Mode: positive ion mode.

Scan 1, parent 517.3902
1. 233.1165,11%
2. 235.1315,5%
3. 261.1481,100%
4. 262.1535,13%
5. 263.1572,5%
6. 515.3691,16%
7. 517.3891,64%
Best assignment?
Likely formula C30H54O5 ([M+Na]+, ion C30H54NaO5+). Elutes at 9.4 min.

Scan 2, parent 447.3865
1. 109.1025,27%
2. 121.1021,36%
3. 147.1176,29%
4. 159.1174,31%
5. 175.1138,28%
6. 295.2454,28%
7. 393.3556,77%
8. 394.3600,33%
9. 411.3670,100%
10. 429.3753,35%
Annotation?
Likely formula C29H50O3 ([M+H]+, ion C29H51O3+). Elutes at 8.4 min.
Ranked candidates for C29H50O3 [M+H]+: CCC(CCC(C)C1CCC2C3CC(=O)C4(O)CC(O)CCC4(C)C3CCC12C)C(C)C (15%); CC(CCC(C)C(C)(C)C)C1CCC2C3CC(=O)C4(O)CC(O)CCC4(C)C3CCC12C (4%); none of these (81%)
Peaks: m/z 429.3753 C29H49O2+ (H2O lost); m/z 411.3670 C29H47O+ (2 H2O lost); m/z 393.3556 C29H45+ (3 H2O lost); m/z 175.1138 C12H15O+; m/z 159.1174 C12H15+; m/z 147.1176 C11H15+; m/z 121.1021 C9H13+; m/z 109.1025 C8H13+

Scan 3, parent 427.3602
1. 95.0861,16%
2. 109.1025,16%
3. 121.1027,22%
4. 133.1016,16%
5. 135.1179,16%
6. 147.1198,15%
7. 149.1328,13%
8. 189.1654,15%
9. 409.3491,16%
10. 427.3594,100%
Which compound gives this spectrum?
Ion formula C29H47O2+; adduct and structure open. Elutes at 9.1 min.
Peaks: m/z 427.3594 C29H47O2+ (precursor); m/z 409.3491 C29H45O+ (H2O lost); m/z 189.1654 C14H21+; m/z 149.1328 C11H17+; m/z 135.1179 C10H15+; m/z 133.1016 C10H13+; m/z 121.1027 C9H13+; m/z 109.1025 C8H13+; m/z 95.0861 C7H11+

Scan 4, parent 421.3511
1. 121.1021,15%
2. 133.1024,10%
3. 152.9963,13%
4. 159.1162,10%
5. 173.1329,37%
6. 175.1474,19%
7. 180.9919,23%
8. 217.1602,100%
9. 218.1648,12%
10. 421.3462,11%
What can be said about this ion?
Ion formula C30H45O+; adduct and structure open. Elutes at 9.6 min.
Peaks: m/z 421.3462 C30H45O+ (precursor); m/z 217.1602 C15H21O+; m/z 175.1474 C13H19+; m/z 173.1329 C13H17+; m/z 159.1162 C12H15+; m/z 133.1024 C10H13+; m/z 121.1021 C9H13+

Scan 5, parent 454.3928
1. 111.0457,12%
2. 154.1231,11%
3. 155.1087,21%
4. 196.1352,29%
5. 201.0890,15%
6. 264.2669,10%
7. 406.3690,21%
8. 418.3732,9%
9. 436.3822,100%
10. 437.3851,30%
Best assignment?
Ion formula C27H52NO4+; adduct and structure open. Elutes at 9.5 min.
Peaks: m/z 436.3822 C27H50NO3+ (H2O lost); m/z 418.3732 C27H48NO2+ (2 H2O lost); m/z 406.3690 C26H48NO2+ (CH4O2 lost); m/z 264.2669 C18H34N+; m/z 196.1352 C11H18NO2+; m/z 155.1087 C9H15O2+; m/z 154.1231 C9H16NO+; m/z 111.0457 C6H7O2+

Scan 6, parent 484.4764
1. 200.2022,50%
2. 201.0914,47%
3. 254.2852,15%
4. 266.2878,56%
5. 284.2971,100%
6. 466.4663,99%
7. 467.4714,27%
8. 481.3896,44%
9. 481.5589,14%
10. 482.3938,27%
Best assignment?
C30H61NO3, [M+H]+: Cer 30:0;O2 or an isomer (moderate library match). Sum composition; the individual chains are not resolved. Elutes at 9.9 min.
Peaks: m/z 466.4663 C30H60NO2+ (H2O lost); m/z 284.2971 C18H38NO+; m/z 266.2878 C18H36N+; m/z 254.2852 C17H36N+; m/z 200.2022 C12H26NO+

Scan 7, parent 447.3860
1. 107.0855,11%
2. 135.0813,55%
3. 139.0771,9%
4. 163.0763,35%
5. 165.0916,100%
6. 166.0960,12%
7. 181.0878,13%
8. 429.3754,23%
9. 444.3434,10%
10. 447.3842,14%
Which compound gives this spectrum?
Ion formula C29H51O3+; adduct and structure open. Likely class: Prenol lipids. Elutes at 10.5 min.
Peaks: m/z 447.3842 C29H51O3+ (precursor); m/z 429.3754 C29H49O2+ (H2O lost); m/z 181.0878 C10H13O3+; m/z 165.0916 C10H13O2+; m/z 163.0763 C10H11O2+; m/z 139.0771 C8H11O2+; m/z 135.0813 C9H11O+; m/z 107.0855 C8H11+

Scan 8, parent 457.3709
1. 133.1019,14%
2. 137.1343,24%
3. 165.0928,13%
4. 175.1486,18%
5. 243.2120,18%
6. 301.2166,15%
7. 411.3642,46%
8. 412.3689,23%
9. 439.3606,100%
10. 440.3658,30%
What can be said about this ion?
Likely formula C30H48O3 ([M+H]+, ion C30H49O3+). Elutes at 9.0 min.
Peaks: m/z 439.3606 C30H47O2+ (H2O lost); m/z 411.3642 C29H47O+ (CH2O2 lost); m/z 301.2166 C20H29O2+; m/z 243.2120 C18H27+; m/z 175.1486 C13H19+; m/z 165.0928 C10H13O2+; m/z 137.1343 C10H17+; m/z 133.1019 C10H13+

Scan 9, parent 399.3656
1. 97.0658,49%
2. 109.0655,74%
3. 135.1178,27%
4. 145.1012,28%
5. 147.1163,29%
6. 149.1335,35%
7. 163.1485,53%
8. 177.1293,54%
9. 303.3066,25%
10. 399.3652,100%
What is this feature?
Likely formula C28H46O ([M+H]+, ion C28H47O+). Likely class: Steroids and steroid derivatives. Elutes at 10.5 min.
Ranked candidates for C28H46O [M+H]+: 5-campestenone, CC(C)C(C)CCC(C)C1CCC2C3CC=C4CC(=O)CCC4(C)C3CCC12C (7%); CC(C)CCCC(C)C1CCC2C3C(C)C=C4CC(=O)CCC4(C)C3CCC12C (7%); CCC(C)CCCC(C)C1CCC2C3CCC4=CC(=O)CCC4(C)C3CCC12C (4%); none of these (82%)
Peaks: m/z 399.3652 C28H47O+ (precursor); m/z 303.3066 C22H39+ (C6H8O lost); m/z 177.1293 C12H17O+; m/z 163.1485 C12H19+; m/z 149.1335 C11H17+; m/z 147.1163 C11H15+; m/z 145.1012 C11H13+; m/z 135.1178 C10H15+; m/z 109.0655 C7H9O+; m/z 97.0658 C6H9O+

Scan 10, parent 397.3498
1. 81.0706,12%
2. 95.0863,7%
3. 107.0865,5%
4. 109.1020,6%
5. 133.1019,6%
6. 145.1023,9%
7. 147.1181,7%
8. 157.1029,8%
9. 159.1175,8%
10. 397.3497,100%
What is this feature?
Ion formula C28H45O+; adduct and structure open. Likely class: Steroids and steroid derivatives. Elutes at 10.4 min.
Ranked candidates for C28H44O [M+H]+: ergosta-5,7,24(28)-trien-3beta-ol, C=C(CCC(C)C1CCC2C3=CC=C4CC(O)CCC4(C)C3CCC21C)C(C)C (21%); none of these (79%)
Peaks: m/z 397.3497 C28H45O+ (precursor); m/z 159.1175 C12H15+; m/z 157.1029 C12H13+; m/z 147.1181 C11H15+; m/z 145.1023 C11H13+; m/z 133.1019 C10H13+; m/z 109.1020 C8H13+; m/z 107.0865 C8H11+; m/z 95.0863 C7H11+; m/z 81.0706 C6H9+

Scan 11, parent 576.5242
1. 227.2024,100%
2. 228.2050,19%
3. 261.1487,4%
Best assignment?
Likely formula C33H66O6 ([M+NH4]+, ion C33H70NO6+). Elutes at 10.7 min.
Ranked candidates for C33H66O6 [M+NH4]+: 2-[2-[2-(2-tridecoxyethoxy)ethoxy]ethoxy]ethyl dodecanoate, CCCCCCCCCCCCCOCCOCCOCCOCCOC(=O)CCCCCCCCCCC (51%); none of these (49%)
Peaks: m/z 227.2024 C14H27O2+

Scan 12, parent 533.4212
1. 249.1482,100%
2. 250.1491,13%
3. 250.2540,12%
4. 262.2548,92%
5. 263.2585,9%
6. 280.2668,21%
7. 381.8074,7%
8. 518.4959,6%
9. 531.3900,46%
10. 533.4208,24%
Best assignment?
Unknown. Elutes at 10.5 min.

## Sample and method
Organism: Homo sapiens
Acquired on: maXis
Preparation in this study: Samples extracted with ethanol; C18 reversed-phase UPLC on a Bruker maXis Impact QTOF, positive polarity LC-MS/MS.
Method: C18 RP-UPLC maXis Impact positive mode
Material: oral cavity swab
Clinical group: healthy late preterm infant
Tags: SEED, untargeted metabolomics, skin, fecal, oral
